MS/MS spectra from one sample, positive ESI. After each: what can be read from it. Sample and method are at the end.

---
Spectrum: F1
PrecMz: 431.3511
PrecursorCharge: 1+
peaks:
  57.0698: 13  # C4H9+
  119.0854: 56  # C9H11+
  135.0803: 18  # C9H11O+
  151.0753: 17  # C9H11O2+
  165.0910: 16  # C10H13O2+
  166.0943: 24
  167.0702: 100  # C9H11O3+
  167.0967: 16
  168.0736: 46
  207.1016: 18  # C12H15O3+
ID: Composition C28H47O3+; not identified further. Estimated probability 0.93. Observed at 1309 s.
Possible structures for C28H46O3 [M+H]+ (probability): 12% CC(=CCC1=C(O)C(C)=C(C)C(=O)C1=O)CCCC(C)CCCC(C)CCCC(C)C | 3% CC1=C(C)C2=C(CCC(C)(CCCC(C)CCCC(C)CCCC(C)C)O2)C(=O)C1=O | 3% Cc1c(O)cc2c(c1C)OC(C)(CCCC(C)CCCC(C)CCCC(C)C)CC2=O | 82% something else

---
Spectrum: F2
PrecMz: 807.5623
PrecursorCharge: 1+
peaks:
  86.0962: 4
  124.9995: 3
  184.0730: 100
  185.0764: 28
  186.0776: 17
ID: No annotation. Observed at 1307 s.

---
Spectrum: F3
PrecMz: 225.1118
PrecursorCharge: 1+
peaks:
  55.0176: 100  # C3H3O+
  57.0697: 4
  79.0538: 14  # C6H7+
  81.0695: 38  # C6H9+
  105.0329: 27  # C7H5O+
  147.0436: 4
ID: Ion C12H17O4+, likely [M+H]+ of C12H16O4; structure open. Estimated probability 0.93. Observed at 1303 s.
Possible structures for C12H16O4 [M+H]+ (probability): 8% (2-prop-2-enoyloxycyclohexyl) prop-2-enoate, C=CC(=O)OC1CCCCC1OC(=O)C=C | 8% (4-prop-2-enoyloxycyclohexyl) prop-2-enoate, C=CC(=O)OC1CCC(OC(=O)C=C)CC1 | 3% (3-prop-2-enoyloxycyclohexyl) prop-2-enoate, C=CC(=O)OC1CCCC(OC(=O)C=C)C1 | 81% something else

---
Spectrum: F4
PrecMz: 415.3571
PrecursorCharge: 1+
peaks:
  111.0438: 6  # C6H7O2+
  119.0851: 100  # C9H11+
  120.0885: 59
  151.0749: 62  # C9H11O2+
  152.0783: 28
  177.0903: 17  # C11H13O2+
  178.0941: 11
  191.1061: 16  # C12H15O2+
  192.1097: 9
  205.1214: 10  # C13H17O2+
ID: Composition C28H47O2+; not identified further. Estimated probability 0.94. Observed at 1308 s.
Possible structures for C28H46O2 [M+H]+ (probability): 23% CC(C)=CCCC(C)CCCC(C)CCCC1(C)CCc2cc(O)c(C)c(C)c2O1 | 16% CC(=CCCC1(C)CCc2c(C)c(O)cc(C)c2O1)CCCC(C)CCCC(C)C | 3% CC(=CCC1=C(C)C(=O)C=C(C)C1=O)CCCC(C)CCCC(C)CCCC(C)C | 58% something else

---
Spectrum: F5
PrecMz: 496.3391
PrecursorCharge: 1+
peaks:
  86.0961: 5  # C5H12N+
  104.1066: 64  # C5H14NO+
  184.0730: 100  # C5H15NO4P+
  478.3311: 4
  496.3416: 10  # C24H51NO7P+ (precursor)
ID: LPC 16:0, C24H50NO7P, [M+H]+; lysophosphatidylcholine by its class-specific fragments. Observed at 1304 s.

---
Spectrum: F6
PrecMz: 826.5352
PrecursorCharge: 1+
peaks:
  86.0960: 21  # C5H12N+
  146.9811: 50  # C2H5NaO4P+
  184.0725: 33
  305.2447: 14  # C18H34NaO2+
  337.2733: 5  # C21H37O3+
  487.2192: 4  # C25H37NaO6P+
  621.4866: 8  # C41H65O4+
  643.4690: 100
  767.4618: 17  # C43H69NaO8P+ (C3H9N lost)
  826.5366: 9  # C46H78NNaO8P+ (precursor)
ID: Ion C46H78NNaO8P+, likely [M+Na]+ of C46H78NO8P; structure open. Class: Glycerophospholipids. Estimated probability 0.96. Observed at 1308 s.

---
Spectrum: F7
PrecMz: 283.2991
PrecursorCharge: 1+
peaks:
  55.0542: 73  # C4H7+
  56.0575: 33
  57.0698: 75  # C4H9+
  69.0698: 100  # C5H9+
  70.0731: 62
  71.0854: 35  # C5H11+
  83.0854: 81  # C6H11+
  84.0887: 55
  97.1010: 56  # C7H13+
  98.1043: 48
ID: Composition C19H39O+; not identified further. Estimated probability 0.98. Observed at 1304 s.

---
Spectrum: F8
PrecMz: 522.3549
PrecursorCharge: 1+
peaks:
  86.0961: 7  # C5H12N+
  104.1066: 61  # C5H14NO+
  184.0730: 100  # C5H15NO4P+
  504.3494: 4
  522.3585: 11  # C26H53NO7P+ (precursor)
ID: Lipid: LPC 18:1 (C26H52NO7P, [M+H]+). Observed at 1304 s.

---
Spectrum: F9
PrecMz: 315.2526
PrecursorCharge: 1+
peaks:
  55.0177: 18  # C3H3O+
  57.0698: 30  # C4H9+
  69.0698: 16  # C5H9+
  71.0855: 27
  81.0697: 28  # C6H9+
  91.0541: 16  # C7H7+
  92.0574: 13
  121.1009: 59  # C9H13+
  139.1115: 100  # C9H15O+
  203.1275: 87  # C10H19O4+
ID: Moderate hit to Dibutyl sebacate, CCCCOC(=O)CCCCCCCCC(=O)OCCCC; C18H34O4 as [M+H]+. The formula is firmer than the structure. (Lipids and lipid-like molecules > Fatty Acyls). Observed at 1304 s.

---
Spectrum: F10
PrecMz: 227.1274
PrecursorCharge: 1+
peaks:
  55.0177: 10  # C3H3O+
  55.0541: 100  # C4H7+
  57.0697: 6  # C4H9+
  69.0697: 6  # C5H9+
  73.0282: 23  # C3H5O2+
  79.0543: 3
  81.0701: 4
  83.0853: 49  # C6H11+
  100.1120: 6
  109.1007: 4  # C8H13+
ID: Ion C12H19O4+, likely [M+H]+ of C12H18O4; structure open. Estimated probability 0.97. Observed at 1308 s.
Possible structures for C12H18O4 [M+H]+ (probability): 48% 1,6-Bis(acryloyloxy)hexane, C=CC(=O)OCCCCCCOC(=O)C=C | 7% (3-methyl-5-prop-2-enoyloxypentyl) prop-2-enoate, C=CC(=O)OCCC(C)CCOC(=O)C=C | 4% 2-prop-2-enoyloxyhexyl prop-2-enoate, C=CC(=O)OCC(CCCC)OC(=O)C=C | 4% 5-prop-2-enoyloxyhexyl prop-2-enoate, C=CC(=O)OCCCCC(C)OC(=O)C=C | 37% something else

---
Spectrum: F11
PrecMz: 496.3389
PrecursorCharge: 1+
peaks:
  86.0963: 5  # C5H12N+
  104.1066: 66  # C5H14NO+
  105.1101: 16
  184.0730: 100  # C5H15NO4P+
  185.0764: 25
  314.2792: 4
  479.3287: 4
ID: Level 3: LPC 16:0 | C24H50NO7P | [M+H]+. Observed at 1306 s.

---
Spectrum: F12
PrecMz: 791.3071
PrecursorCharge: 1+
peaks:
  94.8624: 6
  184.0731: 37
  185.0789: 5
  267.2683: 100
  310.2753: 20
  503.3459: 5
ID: Not annotated. Observed at 1308 s.

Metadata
Organism: Homo sapiens
MS platform: Orbitrap Eclipse
Sample: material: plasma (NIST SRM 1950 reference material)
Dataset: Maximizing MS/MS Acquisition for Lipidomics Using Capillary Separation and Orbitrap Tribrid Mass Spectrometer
Keywords: lipidomics, nanoLC, tribrid instrument
